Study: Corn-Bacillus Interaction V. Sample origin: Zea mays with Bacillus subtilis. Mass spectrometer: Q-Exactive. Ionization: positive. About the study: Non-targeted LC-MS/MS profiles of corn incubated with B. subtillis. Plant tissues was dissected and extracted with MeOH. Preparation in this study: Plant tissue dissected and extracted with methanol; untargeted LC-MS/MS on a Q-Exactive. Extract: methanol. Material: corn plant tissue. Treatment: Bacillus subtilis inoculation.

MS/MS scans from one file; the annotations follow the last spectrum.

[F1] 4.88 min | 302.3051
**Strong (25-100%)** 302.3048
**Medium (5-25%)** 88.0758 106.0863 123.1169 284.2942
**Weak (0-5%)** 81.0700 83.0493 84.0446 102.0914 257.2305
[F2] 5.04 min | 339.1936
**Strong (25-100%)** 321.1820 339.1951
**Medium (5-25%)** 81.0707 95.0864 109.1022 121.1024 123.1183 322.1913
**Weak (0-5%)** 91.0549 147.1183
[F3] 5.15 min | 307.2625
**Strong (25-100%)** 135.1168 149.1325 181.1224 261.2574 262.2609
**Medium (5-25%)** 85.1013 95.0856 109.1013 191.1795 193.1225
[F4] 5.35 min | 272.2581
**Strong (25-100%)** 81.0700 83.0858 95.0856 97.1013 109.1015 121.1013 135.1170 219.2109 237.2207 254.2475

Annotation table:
F1 (302.3051): The ion is C18H40NO2+.
Possible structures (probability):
stearic acid, CCCCCCCCCCCCCCCCCC(=O)O as [M+NH4]+, p=30%
2,2'-(Tetradecylimino)diethanol, CCCCCCCCCCCCCCN(CCO)CCO as [M+H]+, p=5%
none of these, p=65%
Annotated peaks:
81.0700 C6H9+
83.0493 C5H7O+
88.0758 C4H10NO+
102.0914 C5H12NO+
106.0863 C4H12NO2+
123.1169 C9H15+
284.2942 C18H38NO+ loss of H2O
302.3048 C18H40NO2+ precursor
F2 (339.1936): Likely formula C20H28O3 ([M+Na]+, ion C20H28NaO3+).
Annotated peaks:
81.0707 C6H9+
91.0549 C7H7+
95.0864 C7H11+
109.1022 C8H13+
321.1820 C20H26NaO2+ loss of H2O
322.1913 C20H27NaO2+•
339.1951 C20H28NaO3+ precursor
F3 (307.2625): Likely formula C20H34O2 ([M+H]+, ion C20H35O2+).
Annotated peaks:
85.1013 C6H13+
95.0856 C7H11+
109.1013 C8H13+
135.1168 C10H15+
149.1325 C11H17+
181.1224 C11H17O2+
191.1795 C14H23+
193.1225 C12H17O2+
261.2574 C19H33+ loss of CH2O2
F4 (272.2581): The ion is C16H34NO2+.
Annotated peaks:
81.0700 C6H9+
83.0858 C6H11+
95.0856 C7H11+
97.1013 C7H13+
109.1015 C8H13+
121.1013 C9H13+
135.1170 C10H15+
219.2109 C16H27+ loss of 2 H2O + NH3
237.2207 C16H29O+ loss of H2O + NH3
254.2475 C16H32NO+ loss of H2O
